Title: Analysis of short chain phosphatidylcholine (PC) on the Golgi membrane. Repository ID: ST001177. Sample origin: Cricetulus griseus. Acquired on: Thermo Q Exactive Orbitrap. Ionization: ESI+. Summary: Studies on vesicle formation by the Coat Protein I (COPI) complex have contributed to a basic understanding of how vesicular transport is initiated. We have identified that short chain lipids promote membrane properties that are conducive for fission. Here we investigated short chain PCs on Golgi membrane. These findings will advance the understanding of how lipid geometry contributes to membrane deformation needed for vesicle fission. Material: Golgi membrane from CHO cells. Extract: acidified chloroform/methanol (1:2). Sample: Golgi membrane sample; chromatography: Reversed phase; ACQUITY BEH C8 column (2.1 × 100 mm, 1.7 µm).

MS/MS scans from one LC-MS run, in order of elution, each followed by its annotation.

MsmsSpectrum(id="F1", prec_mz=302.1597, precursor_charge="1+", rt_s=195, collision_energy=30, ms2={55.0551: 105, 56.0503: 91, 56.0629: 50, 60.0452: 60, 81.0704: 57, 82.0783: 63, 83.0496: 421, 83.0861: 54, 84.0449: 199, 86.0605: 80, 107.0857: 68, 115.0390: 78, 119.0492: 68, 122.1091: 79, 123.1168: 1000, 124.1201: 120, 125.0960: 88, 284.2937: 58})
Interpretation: Composition C14H24NO6+; not identified further.
Peaks:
  m/z 125.0960 C8H13O+
  m/z 119.0492 C8H7O+
  m/z 115.0390 C5H7O3+
  m/z 107.0857 C8H11+
  m/z 86.0605 C4H8NO+
  m/z 84.0449 C4H6NO+
  m/z 83.0861 C6H11+
  m/z 83.0496 C5H7O+
  m/z 81.0704 C6H9+
  m/z 60.0452 C2H6NO+
  m/z 56.0503 C3H6N+
  m/z 55.0551 C4H7+

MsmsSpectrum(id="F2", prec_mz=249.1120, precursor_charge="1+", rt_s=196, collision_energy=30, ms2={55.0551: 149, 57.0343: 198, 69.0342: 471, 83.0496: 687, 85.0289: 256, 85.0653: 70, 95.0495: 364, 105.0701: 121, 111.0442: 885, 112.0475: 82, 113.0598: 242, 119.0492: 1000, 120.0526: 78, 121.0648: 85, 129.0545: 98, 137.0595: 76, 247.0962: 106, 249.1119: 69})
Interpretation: Composition C14H17O4+; not identified further.
Candidates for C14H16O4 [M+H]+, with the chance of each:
  Cc1ccc(C2OCC3OC=CC(O)C3O2)cc1 0.10
  not listed 0.90
Peaks:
  m/z 249.1119 C14H17O4+ precursor
  m/z 137.0595 C8H9O2+
  m/z 129.0545 C6H9O3+
  m/z 121.0648 C8H9O+
  m/z 119.0492 C8H7O+
  m/z 113.0598 C6H9O2+
  m/z 111.0442 C6H7O2+
  m/z 105.0701 C8H9+
  m/z 95.0495 C6H7O+
  m/z 85.0653 C5H9O+
  m/z 85.0289 C4H5O2+
  m/z 83.0496 C5H7O+
  m/z 69.0342 C4H5O+
  m/z 57.0343 C3H5O+
  m/z 55.0551 C4H7+

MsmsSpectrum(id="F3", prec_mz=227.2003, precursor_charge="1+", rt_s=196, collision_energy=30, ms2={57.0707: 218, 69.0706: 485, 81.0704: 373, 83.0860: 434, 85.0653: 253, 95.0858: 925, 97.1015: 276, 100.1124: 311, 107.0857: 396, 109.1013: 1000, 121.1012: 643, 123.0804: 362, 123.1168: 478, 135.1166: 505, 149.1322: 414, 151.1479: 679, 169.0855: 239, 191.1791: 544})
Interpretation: Likely formula C14H26O2 ([M+H]+, ion C14H27O2+).
Peaks:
  m/z 191.1791 C14H23+
  m/z 151.1479 C11H19+
  m/z 149.1322 C11H17+
  m/z 123.0804 C8H11O+
  m/z 121.1012 C9H13+
  m/z 109.1013 C8H13+
  m/z 107.0857 C8H11+
  m/z 97.1015 C7H13+
  m/z 95.0858 C7H11+
  m/z 85.0653 C5H9O+
  m/z 83.0860 C6H11+
  m/z 81.0704 C6H9+
  m/z 69.0706 C5H9+
  m/z 57.0707 C4H9+

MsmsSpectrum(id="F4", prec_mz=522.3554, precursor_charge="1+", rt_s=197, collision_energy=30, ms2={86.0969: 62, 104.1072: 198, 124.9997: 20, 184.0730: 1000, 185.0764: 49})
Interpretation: Lipid: LPC 18:1 (C26H52NO7P, [M+H]+).
Peaks:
  m/z 184.0730 C5H15NO4P+
  m/z 104.1072 C5H14NO+
  m/z 86.0969 C5H12N+

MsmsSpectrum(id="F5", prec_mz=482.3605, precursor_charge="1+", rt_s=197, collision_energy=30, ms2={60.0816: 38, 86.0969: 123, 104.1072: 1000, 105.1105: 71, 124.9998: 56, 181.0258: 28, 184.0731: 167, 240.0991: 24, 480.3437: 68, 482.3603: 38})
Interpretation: Lipid LPC O-16:0 (C24H52NO6P, [M+H]+), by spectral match.
Peaks:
  m/z 482.3603 C24H53NO6P+ precursor
  m/z 184.0731 C5H15NO4P+
  m/z 124.9998 C2H6O4P+
  m/z 104.1072 C5H14NO+
  m/z 86.0969 C5H12N+
  m/z 60.0816 C3H10N+

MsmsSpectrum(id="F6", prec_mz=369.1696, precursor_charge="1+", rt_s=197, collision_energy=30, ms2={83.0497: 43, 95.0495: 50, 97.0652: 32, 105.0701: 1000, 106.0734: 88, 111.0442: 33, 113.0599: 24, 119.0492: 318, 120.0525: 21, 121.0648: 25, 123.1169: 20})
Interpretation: Composition C22H25O5+; not identified further.
Peaks:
  m/z 119.0492 C8H7O+
  m/z 105.0701 C8H9+
  m/z 95.0495 C6H7O+
  m/z 83.0497 C5H7O+

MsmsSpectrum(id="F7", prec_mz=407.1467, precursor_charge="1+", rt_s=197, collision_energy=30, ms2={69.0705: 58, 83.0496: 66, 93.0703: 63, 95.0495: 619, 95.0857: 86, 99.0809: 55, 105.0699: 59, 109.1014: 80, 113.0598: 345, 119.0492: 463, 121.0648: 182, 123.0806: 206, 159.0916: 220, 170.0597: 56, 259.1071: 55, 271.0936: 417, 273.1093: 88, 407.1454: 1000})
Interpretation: Likely formula C22H24O6 ([M+Na]+, ion C22H24NaO6+).
Peaks:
  m/z 407.1454 C22H24NaO6+ precursor
  m/z 273.1093 C14H18NaO4+
  m/z 271.0936 C14H16NaO4+
  m/z 123.0806 C8H11O+
  m/z 121.0648 C8H9O+
  m/z 119.0492 C8H7O+
  m/z 113.0598 C6H9O2+
  m/z 109.1014 C8H13+
  m/z 105.0699 C8H9+
  m/z 99.0809 C6H11O+
  m/z 95.0857 C7H11+
  m/z 95.0495 C6H7O+
  m/z 93.0703 C7H9+
  m/z 83.0496 C5H7O+
  m/z 69.0705 C5H9+

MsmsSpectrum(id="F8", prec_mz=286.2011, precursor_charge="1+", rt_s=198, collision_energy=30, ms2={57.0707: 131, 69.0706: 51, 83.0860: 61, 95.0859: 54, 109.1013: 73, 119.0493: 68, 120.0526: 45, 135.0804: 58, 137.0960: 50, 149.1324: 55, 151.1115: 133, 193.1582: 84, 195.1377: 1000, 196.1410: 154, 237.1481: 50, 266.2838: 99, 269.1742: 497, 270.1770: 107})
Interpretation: Likely formula C15H24O4 ([M+NH4]+, ion C15H28NO4+).
Peaks:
  m/z 269.1742 C15H25O4+
  m/z 237.1481 C14H21O3+
  m/z 195.1377 C12H19O2+
  m/z 193.1582 C13H21O+
  m/z 151.1115 C10H15O+
  m/z 149.1324 C11H17+
  m/z 137.0960 C9H13O+
  m/z 135.0804 C9H11O+
  m/z 119.0493 C8H7O+
  m/z 109.1013 C8H13+
  m/z 95.0859 C7H11+
  m/z 83.0860 C6H11+
  m/z 69.0706 C5H9+
  m/z 57.0707 C4H9+

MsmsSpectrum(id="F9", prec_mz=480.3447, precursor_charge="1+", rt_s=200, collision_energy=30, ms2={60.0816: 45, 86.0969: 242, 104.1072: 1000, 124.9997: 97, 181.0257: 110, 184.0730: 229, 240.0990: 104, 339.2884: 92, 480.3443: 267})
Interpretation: Likely formula C24H50NO6P ([M+H]+, ion C24H51NO6P+).
Peaks:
  m/z 480.3443 C24H51NO6P+ precursor
  m/z 184.0730 C5H15NO4P+
  m/z 181.0257 C5H10O5P+
  m/z 124.9997 C2H6O4P+
  m/z 104.1072 C5H14NO+
  m/z 86.0969 C5H12N+
  m/z 60.0816 C3H10N+

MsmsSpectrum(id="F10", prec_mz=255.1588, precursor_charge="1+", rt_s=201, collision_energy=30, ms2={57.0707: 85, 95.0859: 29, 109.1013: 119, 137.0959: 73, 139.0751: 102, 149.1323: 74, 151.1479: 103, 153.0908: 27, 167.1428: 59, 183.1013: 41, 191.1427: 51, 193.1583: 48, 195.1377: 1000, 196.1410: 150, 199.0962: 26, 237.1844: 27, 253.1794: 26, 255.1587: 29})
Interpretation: Likely formula C14H22O4 ([M+H]+, ion C14H23O4+).
Peaks:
  m/z 255.1587 C14H23O4+ precursor
  m/z 195.1377 C12H19O2+
  m/z 193.1583 C13H21O+
  m/z 191.1427 C13H19O+
  m/z 183.1013 C10H15O3+
  m/z 167.1428 C11H19O+
  m/z 151.1479 C11H19+
  m/z 149.1323 C11H17+
  m/z 139.0751 C8H11O2+
  m/z 137.0959 C9H13O+
  m/z 109.1013 C8H13+
  m/z 57.0707 C4H9+

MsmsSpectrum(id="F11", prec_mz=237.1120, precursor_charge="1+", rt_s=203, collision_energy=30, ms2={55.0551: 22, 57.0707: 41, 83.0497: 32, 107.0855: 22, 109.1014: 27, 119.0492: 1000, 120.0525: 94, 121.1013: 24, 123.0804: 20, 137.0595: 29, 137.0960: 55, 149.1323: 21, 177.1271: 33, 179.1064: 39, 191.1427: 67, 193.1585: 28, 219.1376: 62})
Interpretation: Composition C13H17O4+; not identified further. Class: Benzene and substituted derivatives.
Peaks:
  m/z 137.0960 C9H13O+
  m/z 119.0492 C8H7O+
  m/z 57.0707 C4H9+

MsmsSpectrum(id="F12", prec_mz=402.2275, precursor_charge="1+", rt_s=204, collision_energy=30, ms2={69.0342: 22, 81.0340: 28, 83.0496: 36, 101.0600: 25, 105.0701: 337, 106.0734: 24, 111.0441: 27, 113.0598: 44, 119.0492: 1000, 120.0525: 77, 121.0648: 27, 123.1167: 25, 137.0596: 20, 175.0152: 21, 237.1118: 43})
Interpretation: Best ion formula, uncertain: C23H32NO5+.
Peaks:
  m/z 237.1118 C13H17O4+
  m/z 119.0492 C8H7O+
  m/z 113.0598 C6H9O2+
  m/z 105.0701 C8H9+

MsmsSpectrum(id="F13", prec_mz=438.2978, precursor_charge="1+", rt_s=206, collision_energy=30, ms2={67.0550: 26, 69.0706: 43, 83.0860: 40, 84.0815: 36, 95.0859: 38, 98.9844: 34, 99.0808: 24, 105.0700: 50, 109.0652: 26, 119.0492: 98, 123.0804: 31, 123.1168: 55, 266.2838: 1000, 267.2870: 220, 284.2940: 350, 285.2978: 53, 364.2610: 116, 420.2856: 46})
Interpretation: Likely formula C21H44NO6P ([M+H]+, ion C21H45NO6P+). Class: Glycerophospholipids.
Peaks:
  m/z 364.2610 C18H39NO4P+
  m/z 266.2838 C18H36N+
  m/z 119.0492 C8H7O+
  m/z 105.0700 C8H9+
  m/z 69.0706 C5H9+

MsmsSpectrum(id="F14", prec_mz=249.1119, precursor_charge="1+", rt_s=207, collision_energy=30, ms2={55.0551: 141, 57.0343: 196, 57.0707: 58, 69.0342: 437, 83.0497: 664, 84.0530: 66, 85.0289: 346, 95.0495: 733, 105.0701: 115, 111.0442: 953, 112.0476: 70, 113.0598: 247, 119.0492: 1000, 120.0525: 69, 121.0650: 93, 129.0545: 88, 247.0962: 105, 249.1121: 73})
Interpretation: Composition C14H17O4+; not identified further.
Peaks:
  m/z 249.1121 C14H17O4+ precursor
  m/z 129.0545 C6H9O3+
  m/z 121.0650 C8H9O+
  m/z 119.0492 C8H7O+
  m/z 113.0598 C6H9O2+
  m/z 111.0442 C6H7O2+
  m/z 105.0701 C8H9+
  m/z 95.0495 C6H7O+
  m/z 85.0289 C4H5O2+
  m/z 83.0497 C5H7O+
  m/z 69.0342 C4H5O+
  m/z 57.0707 C4H9+
  m/z 57.0343 C3H5O+
  m/z 55.0551 C4H7+

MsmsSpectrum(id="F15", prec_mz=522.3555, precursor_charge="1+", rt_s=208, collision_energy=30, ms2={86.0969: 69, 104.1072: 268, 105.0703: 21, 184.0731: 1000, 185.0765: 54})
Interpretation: Fragments are those of a lysophosphatidylcholine. Mass fits LPC 18:1, C26H52NO7P, as [M+H]+.
Peaks:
  m/z 184.0731 C5H15NO4P+
  m/z 104.1072 C5H14NO+
  m/z 86.0969 C5H12N+

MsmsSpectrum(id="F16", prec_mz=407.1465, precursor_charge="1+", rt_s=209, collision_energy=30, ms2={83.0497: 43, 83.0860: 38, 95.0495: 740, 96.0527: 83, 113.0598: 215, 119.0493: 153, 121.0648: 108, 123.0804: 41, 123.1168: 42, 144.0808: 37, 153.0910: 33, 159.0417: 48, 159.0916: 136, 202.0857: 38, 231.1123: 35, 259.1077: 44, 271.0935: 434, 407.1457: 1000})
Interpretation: Likely formula C22H24O6 ([M+Na]+, ion C22H24NaO6+).
Peaks:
  m/z 407.1457 C22H24NaO6+ precursor
  m/z 159.0417 C8H8NaO2+
  m/z 153.0910 C9H13O2+
  m/z 123.0804 C8H11O+
  m/z 121.0648 C8H9O+
  m/z 119.0493 C8H7O+
  m/z 113.0598 C6H9O2+
  m/z 95.0495 C6H7O+
  m/z 83.0860 C6H11+
  m/z 83.0497 C5H7O+

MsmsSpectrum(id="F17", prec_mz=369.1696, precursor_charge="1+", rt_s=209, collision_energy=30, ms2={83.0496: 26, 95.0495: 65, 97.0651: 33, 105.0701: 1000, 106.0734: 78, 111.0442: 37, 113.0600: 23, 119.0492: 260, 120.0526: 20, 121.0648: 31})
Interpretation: Composition C22H25O5+; not identified further.
Candidates, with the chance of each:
  Cc1ccc(C2OC3COC(c4ccc(C)cc4)OC3C(C(O)CO)O2)cc1 as [M+H-H2O]+ 0.30
  Cc1ccc(C2OCC3OC4COC(c5ccc(C)cc5)OC4C3O2)cc1 as [M+H]+ (in silico) 0.04
  Cc1ccc(C2OCC3OCC4OC(c5ccc(C)cc5)OC4C3O2)cc1 as [M+H]+ (in silico) 0.04
  not listed 0.62
Peaks:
  m/z 119.0492 C8H7O+
  m/z 105.0701 C8H9+
  m/z 95.0495 C6H7O+

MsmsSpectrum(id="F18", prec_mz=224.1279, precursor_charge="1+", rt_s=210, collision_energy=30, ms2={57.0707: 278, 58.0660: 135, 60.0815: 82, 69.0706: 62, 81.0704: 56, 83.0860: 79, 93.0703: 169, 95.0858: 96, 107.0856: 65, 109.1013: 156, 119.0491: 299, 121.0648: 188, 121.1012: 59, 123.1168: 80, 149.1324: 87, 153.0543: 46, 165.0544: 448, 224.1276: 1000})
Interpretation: Composition C12H18NO3+; not identified further.
Peaks:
  m/z 224.1276 C12H18NO3+ precursor
  m/z 165.0544 C9H9O3+
  m/z 153.0543 C8H9O3+
  m/z 149.1324 C11H17+
  m/z 121.1012 C9H13+
  m/z 121.0648 C8H9O+
  m/z 119.0491 C8H7O+
  m/z 109.1013 C8H13+
  m/z 107.0856 C8H11+
  m/z 95.0858 C7H11+
  m/z 93.0703 C7H9+
  m/z 83.0860 C6H11+
  m/z 81.0704 C6H9+
  m/z 69.0706 C5H9+
  m/z 60.0815 C3H10N+
  m/z 58.0660 C3H8N+
  m/z 57.0707 C4H9+

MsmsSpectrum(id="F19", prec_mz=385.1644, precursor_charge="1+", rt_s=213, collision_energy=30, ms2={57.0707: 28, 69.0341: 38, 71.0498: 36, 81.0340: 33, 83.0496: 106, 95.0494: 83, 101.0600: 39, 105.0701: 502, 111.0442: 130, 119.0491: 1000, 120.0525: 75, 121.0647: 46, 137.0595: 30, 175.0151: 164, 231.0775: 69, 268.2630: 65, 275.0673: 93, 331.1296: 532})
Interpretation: Likely formula C22H24O6 ([M+H]+, ion C22H25O6+). This ion alone may not settle the call.
Peaks:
  m/z 121.0647 C8H9O+
  m/z 119.0491 C8H7O+
  m/z 111.0442 C6H7O2+
  m/z 105.0701 C8H9+
  m/z 95.0494 C6H7O+
  m/z 83.0496 C5H7O+

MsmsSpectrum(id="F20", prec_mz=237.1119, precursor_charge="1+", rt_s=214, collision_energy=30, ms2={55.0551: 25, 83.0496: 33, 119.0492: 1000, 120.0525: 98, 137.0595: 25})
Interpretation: Composition C13H17O4+; not identified further.
Peaks:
  m/z 119.0492 C8H7O+

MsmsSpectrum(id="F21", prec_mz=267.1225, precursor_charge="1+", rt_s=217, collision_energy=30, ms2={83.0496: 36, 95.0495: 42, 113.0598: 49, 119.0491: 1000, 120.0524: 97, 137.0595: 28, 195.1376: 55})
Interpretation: Composition C14H19O5+; not identified further.
Peaks:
  m/z 195.1376 C12H19O2+
  m/z 119.0491 C8H7O+
  m/z 113.0598 C6H9O2+
  m/z 95.0495 C6H7O+

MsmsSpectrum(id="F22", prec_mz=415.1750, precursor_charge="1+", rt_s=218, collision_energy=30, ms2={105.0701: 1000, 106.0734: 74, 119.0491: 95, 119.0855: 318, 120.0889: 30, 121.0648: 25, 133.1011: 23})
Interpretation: C23H27O7+ fits the precursor and fragments; [M+H]+ of C23H26O7. Structure not assigned.
Peaks:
  m/z 119.0855 C9H11+
  m/z 119.0491 C8H7O+
  m/z 105.0701 C8H9+

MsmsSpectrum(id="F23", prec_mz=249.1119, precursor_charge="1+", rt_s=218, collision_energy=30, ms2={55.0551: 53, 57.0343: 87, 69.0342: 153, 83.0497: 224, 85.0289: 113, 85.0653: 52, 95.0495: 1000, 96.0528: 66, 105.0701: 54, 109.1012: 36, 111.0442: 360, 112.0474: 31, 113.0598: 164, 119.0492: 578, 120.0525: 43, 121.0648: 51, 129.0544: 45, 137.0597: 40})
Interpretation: Composition C14H17O4+; not identified further.
Candidates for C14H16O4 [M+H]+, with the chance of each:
  Cc1ccc(C2OCC3OC=CC(O)C3O2)cc1 0.10
  not listed 0.90
Peaks:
  m/z 137.0597 C8H9O2+
  m/z 129.0544 C6H9O3+
  m/z 121.0648 C8H9O+
  m/z 119.0492 C8H7O+
  m/z 113.0598 C6H9O2+
  m/z 111.0442 C6H7O2+
  m/z 105.0701 C8H9+
  m/z 95.0495 C6H7O+
  m/z 85.0653 C5H9O+
  m/z 85.0289 C4H5O2+
  m/z 83.0497 C5H7O+
  m/z 69.0342 C4H5O+
  m/z 57.0343 C3H5O+
  m/z 55.0551 C4H7+

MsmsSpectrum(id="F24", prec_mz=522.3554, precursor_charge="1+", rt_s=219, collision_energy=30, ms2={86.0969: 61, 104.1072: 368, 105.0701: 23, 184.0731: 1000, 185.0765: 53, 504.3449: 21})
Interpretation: lysophosphatidylcholine; LPC 18:1; C26H52NO7P; [M+H]+.
Peaks:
  m/z 184.0731 C5H15NO4P+
  m/z 104.1072 C5H14NO+
  m/z 86.0969 C5H12N+

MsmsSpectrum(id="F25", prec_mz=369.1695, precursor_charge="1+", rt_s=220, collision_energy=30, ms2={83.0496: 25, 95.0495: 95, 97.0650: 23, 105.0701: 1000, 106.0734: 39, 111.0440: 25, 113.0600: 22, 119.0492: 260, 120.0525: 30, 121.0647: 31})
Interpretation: Composition C22H25O5+; not identified further.
Candidates, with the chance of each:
  Cc1ccc(C2OC3COC(c4ccc(C)cc4)OC3C(C(O)CO)O2)cc1 as [M+H-H2O]+ 0.30
  Cc1ccc(C2OCC3OC4COC(c5ccc(C)cc5)OC4C3O2)cc1 as [M+H]+ (in silico) 0.04
  Cc1ccc(C2OCC3OCC4OC(c5ccc(C)cc5)OC4C3O2)cc1 as [M+H]+ (in silico) 0.04
  not listed 0.62
Peaks:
  m/z 119.0492 C8H7O+
  m/z 105.0701 C8H9+
  m/z 95.0495 C6H7O+

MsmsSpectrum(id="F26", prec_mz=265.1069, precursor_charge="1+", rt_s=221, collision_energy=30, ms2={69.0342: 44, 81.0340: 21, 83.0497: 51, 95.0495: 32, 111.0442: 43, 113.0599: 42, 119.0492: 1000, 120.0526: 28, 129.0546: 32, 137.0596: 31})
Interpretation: Composition C14H17O5+; not identified further.
Peaks:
  m/z 119.0492 C8H7O+
  m/z 113.0599 C6H9O2+
  m/z 111.0442 C6H7O2+
  m/z 83.0497 C5H7O+
  m/z 69.0342 C4H5O+

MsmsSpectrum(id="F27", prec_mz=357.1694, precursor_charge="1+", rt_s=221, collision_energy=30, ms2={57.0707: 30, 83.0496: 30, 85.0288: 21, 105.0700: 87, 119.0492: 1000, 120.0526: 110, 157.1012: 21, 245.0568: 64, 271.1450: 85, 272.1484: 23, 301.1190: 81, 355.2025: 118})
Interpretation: Likely formula C21H24O5 ([M+H]+, ion C21H25O5+).
Peaks:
  m/z 119.0492 C8H7O+
  m/z 105.0700 C8H9+

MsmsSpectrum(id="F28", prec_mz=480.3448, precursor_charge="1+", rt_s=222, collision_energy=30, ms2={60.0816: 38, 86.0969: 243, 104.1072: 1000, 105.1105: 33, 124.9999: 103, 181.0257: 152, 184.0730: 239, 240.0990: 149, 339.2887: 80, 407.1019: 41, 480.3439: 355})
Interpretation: Likely formula C24H50NO6P ([M+H]+, ion C24H51NO6P+).
Peaks:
  m/z 480.3439 C24H51NO6P+ precursor
  m/z 339.2887 C21H39O3+
  m/z 240.0990 C8H19NO5P+
  m/z 184.0730 C5H15NO4P+
  m/z 181.0257 C5H10O5P+
  m/z 124.9999 C2H6O4P+
  m/z 104.1072 C5H14NO+
  m/z 86.0969 C5H12N+

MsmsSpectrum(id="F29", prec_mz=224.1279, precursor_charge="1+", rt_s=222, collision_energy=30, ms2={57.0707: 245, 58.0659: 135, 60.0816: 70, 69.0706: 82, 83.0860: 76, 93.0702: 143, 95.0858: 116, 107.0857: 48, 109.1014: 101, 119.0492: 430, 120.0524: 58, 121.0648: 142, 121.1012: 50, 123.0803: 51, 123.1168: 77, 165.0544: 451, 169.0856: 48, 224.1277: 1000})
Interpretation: Composition C12H18NO3+; not identified further.
Peaks:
  m/z 224.1277 C12H18NO3+ precursor
  m/z 169.0856 C9H13O3+
  m/z 165.0544 C9H9O3+
  m/z 123.0803 C8H11O+
  m/z 121.1012 C9H13+
  m/z 121.0648 C8H9O+
  m/z 119.0492 C8H7O+
  m/z 109.1014 C8H13+
  m/z 107.0857 C8H11+
  m/z 95.0858 C7H11+
  m/z 93.0702 C7H9+
  m/z 83.0860 C6H11+
  m/z 69.0706 C5H9+
  m/z 60.0816 C3H10N+
  m/z 58.0659 C3H8N+
  m/z 57.0707 C4H9+
